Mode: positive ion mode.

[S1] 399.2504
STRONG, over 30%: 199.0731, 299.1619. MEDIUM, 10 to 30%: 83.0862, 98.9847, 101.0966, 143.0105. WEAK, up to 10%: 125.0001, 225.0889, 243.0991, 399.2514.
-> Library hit: Tri(butoxyethyl)phosphate; C18H39O7P; [M+H]+; CCCCOCCOP(=O)(OCCOCCCC)OCCOCCCC. It comes off at 10.4 min.
Fragment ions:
  83.0862 = C6H11+
  98.9847 = H4O4P+
  101.0966 = C6H13O+ from *CCOCCCC
  125.0001 = C2H6O4P+
  143.0105 = C2H8O5P+
  199.0731 = C6H16O5P+
  225.0889 = C8H18O5P+ (loss of C10H22O2)
  243.0991 = C8H20O6P+ (loss of C10H20O)
  299.1619 = C12H28O6P+ from *OP(=O)(OCCOCCCC)OCCOCCCC
  399.2514 = C18H40O7P+ (precursor)

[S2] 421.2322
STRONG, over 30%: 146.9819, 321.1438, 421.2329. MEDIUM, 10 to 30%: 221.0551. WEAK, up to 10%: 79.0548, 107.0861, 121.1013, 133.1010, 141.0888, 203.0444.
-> Likely formula C18H39O7P ([M+Na]+, ion C18H39NaO7P+). Confidence 0.99. It comes off at 10.4 min.
Ranked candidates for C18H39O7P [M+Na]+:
  Tri(butoxyethyl)phosphate, CCCCOCCOP(=O)(OCCOCCCC)OCCOCCCC (0.17)
  not listed (0.83)
Fragment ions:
  141.0888 = C6H14NaO2+
  146.9819 = C2H5NaO4P+
  203.0444 = C6H13NaO4P+
  221.0551 = C6H15NaO5P+
  321.1438 = C12H27NaO6P+ (loss of C6H12O)
  421.2329 = C18H39NaO7P+ (precursor)

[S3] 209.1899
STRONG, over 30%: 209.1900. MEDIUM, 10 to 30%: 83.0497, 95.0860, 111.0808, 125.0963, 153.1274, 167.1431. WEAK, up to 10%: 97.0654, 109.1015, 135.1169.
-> Ion formula C14H25O+; adduct and structure open. Likely class: Organooxygen compounds. Confidence 1.00. It comes off at 10.4 min.
Fragment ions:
  83.0497 = C5H7O+ (loss of C9H18)
  95.0860 = C7H11+ (loss of C7H14O)
  97.0654 = C6H9O+ (loss of C8H16)
  109.1015 = C8H13+ (loss of C6H12O)
  111.0808 = C7H11O+ (loss of C7H14)
  125.0963 = C8H13O+ (loss of C6H12)
  135.1169 = C10H15+ (loss of C4H10O)
  153.1274 = C10H17O+ (loss of C4H8)
  167.1431 = C11H19O+ (loss of C3H6)
  209.1900 = C14H25O+ (precursor)

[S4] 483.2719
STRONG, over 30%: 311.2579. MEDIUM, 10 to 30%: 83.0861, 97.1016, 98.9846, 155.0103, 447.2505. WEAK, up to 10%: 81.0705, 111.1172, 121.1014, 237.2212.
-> Likely formula C22H43O9P ([M+H]+, ion C22H44O9P+). Confidence 0.99. It comes off at 10.5 min.
Fragment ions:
  83.0861 = C6H11+
  97.1016 = C7H13+
  98.9846 = H4O4P+
  155.0103 = C3H8O5P+
  237.2212 = C16H29O+
  311.2579 = C19H35O3+ (loss of C3H9O6P)
  447.2505 = C22H40O7P+ (loss of 2 H2O)

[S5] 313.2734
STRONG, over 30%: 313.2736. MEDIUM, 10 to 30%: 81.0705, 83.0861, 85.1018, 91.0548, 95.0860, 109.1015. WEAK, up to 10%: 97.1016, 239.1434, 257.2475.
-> Ion formula C19H37O3+; adduct and structure open. Confidence 1.00. It comes off at 10.5 min.
Fragment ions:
  81.0705 = C6H9+
  83.0861 = C6H11+
  85.1018 = C6H13+
  91.0548 = C7H7+
  95.0860 = C7H11+
  97.1016 = C7H13+
  109.1015 = C8H13+
  257.2475 = C16H33O2+ (loss of C3H4O)
  313.2736 = C19H37O3+ (precursor)

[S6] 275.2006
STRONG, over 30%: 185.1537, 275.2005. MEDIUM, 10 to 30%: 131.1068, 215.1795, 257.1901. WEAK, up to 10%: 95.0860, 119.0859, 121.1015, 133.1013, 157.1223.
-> Ion formula C18H27O2+; adduct and structure open. Confidence 1.00. It comes off at 10.6 min.
Fragment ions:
  95.0860 = C7H11+ (loss of C11H16O2)
  119.0859 = C9H11+ (loss of C9H16O2)
  121.1015 = C9H13+ (loss of C9H14O2)
  131.1068 = C7H15O2+ (loss of C11H12)
  133.1013 = C10H13+ (loss of C8H14O2)
  157.1223 = C9H17O2+ (loss of C9H10)
  185.1537 = C11H21O2+ (loss of C7H6)
  215.1795 = C16H23+ (loss of C2H4O2)
  257.1901 = C18H25O+ (loss of H2O)
  275.2005 = C18H27O2+ (precursor)

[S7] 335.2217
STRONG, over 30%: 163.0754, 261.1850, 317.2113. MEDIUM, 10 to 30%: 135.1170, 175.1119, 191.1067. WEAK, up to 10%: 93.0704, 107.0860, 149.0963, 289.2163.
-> Ion formula C20H31O4+; adduct and structure open. Confidence 1.00. It comes off at 10.6 min.
Fragment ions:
  93.0704 = C7H9+
  107.0860 = C8H11+
  135.1170 = C10H15+
  149.0963 = C10H13O+ (loss of C10H18O3)
  163.0754 = C10H11O2+ (loss of C10H20O2)
  175.1119 = C12H15O+ (loss of C8H16O3)
  191.1067 = C12H15O2+ (loss of C8H16O2)
  261.1850 = C17H25O2+ (loss of C3H6O2)
  289.2163 = C19H29O2+ (loss of CH2O2)
  317.2113 = C20H29O3+ (loss of H2O)

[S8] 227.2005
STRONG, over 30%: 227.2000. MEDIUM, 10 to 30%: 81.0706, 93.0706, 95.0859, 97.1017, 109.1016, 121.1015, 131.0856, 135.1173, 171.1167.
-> Ion formula C14H27O2+; adduct and structure open. Confidence 1.00. It comes off at 10.6 min.
Ranked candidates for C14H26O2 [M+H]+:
  delta-Tetradecalactone, CCCCCCCCCC1CCCC(=O)O1 (0.24)
  9E-Dodecenyl acetate, CCC=CCCCCCCCCOC(C)=O (0.06)
  not listed (0.70)
Fragment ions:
  81.0706 = C6H9+ (loss of C8H18O2)
  93.0706 = C7H9+ (loss of C7H18O2)
  95.0859 = C7H11+ (loss of C7H16O2)
  97.1017 = C7H13+ (loss of C7H14O2)
  109.1016 = C8H13+ (loss of C6H14O2)
  121.1015 = C9H13+ (loss of C5H14O2)
  227.2000 = C14H27O2+ (precursor)

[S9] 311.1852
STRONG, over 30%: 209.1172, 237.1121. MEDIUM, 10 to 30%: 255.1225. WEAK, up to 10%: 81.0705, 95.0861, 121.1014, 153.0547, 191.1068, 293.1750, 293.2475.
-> Ion formula C17H27O5+; adduct and structure open. Confidence 0.99. It comes off at 10.7 min.
Fragment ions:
  81.0705 = C6H9+
  95.0861 = C7H11+
  121.1014 = C9H13+ (loss of C8H14O5)
  153.0547 = C8H9O3+ (loss of C9H18O2)
  191.1068 = C12H15O2+ (loss of C5H12O3)
  209.1172 = C12H17O3+ (loss of C5H10O2)
  237.1121 = C13H17O4+ (loss of C4H10O)
  255.1225 = C13H19O5+ (loss of C4H8)
  293.1750 = C17H25O4+ (loss of H2O)

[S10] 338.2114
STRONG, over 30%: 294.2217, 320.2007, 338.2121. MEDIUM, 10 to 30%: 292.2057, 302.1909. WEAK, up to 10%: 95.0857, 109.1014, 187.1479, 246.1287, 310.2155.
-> Ion formula C22H28NO2+; adduct and structure open. Confidence 1.00. It comes off at 10.7 min.
Fragment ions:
  95.0857 = C7H11+
  109.1014 = C8H13+
  187.1479 = C14H19+ (loss of C8H9NO2)
  294.2217 = C21H28N+ (loss of CO2)
  302.1909 = C22H24N+ (loss of 2 H2O)
  338.2121 = C22H28NO2+ (precursor)

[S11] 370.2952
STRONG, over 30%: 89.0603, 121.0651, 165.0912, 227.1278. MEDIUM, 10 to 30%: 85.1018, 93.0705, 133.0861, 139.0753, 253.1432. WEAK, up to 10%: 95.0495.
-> Likely formula C21H36O4 ([M+NH4]+, ion C21H40NO4+). Confidence 0.97. It comes off at 10.7 min.
Ranked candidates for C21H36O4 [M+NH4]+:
  CCCCCCC(C)(C)c1ccc(OCCOCCOCCO)cc1 (0.29)
  not listed (0.71)
Fragment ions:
  85.1018 = C6H13+
  93.0705 = C7H9+
  95.0495 = C6H7O+
  121.0651 = C8H9O+
  139.0753 = C8H11O2+
  165.0912 = C10H13O2+
  227.1278 = C12H19O4+ (loss of C9H21N)

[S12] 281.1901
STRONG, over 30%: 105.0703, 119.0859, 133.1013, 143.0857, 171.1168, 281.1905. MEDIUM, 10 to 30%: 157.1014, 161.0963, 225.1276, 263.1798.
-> Ion formula C20H25O+; adduct and structure open. Confidence 1.00. It comes off at 10.8 min.
Fragment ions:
  105.0703 = C8H9+ (loss of C12H16O)
  119.0859 = C9H11+ (loss of C11H14O)
  133.1013 = C10H13+ (loss of C10H12O)
  143.0857 = C11H11+ (loss of C9H14O)
  157.1014 = C12H13+ (loss of C8H12O)
  161.0963 = C11H13O+ (loss of C9H12)
  171.1168 = C13H15+ (loss of C7H10O)
  225.1276 = C16H17O+ (loss of C4H8)
  263.1798 = C20H23+ (loss of H2O)
  281.1905 = C20H25O+ (precursor)

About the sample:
Source given for the study: environmental samples
MS platform: Q Exactive
Preparation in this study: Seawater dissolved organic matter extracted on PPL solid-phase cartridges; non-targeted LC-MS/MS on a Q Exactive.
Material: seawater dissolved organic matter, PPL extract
Extract: PPL solid-phase extraction
Setting: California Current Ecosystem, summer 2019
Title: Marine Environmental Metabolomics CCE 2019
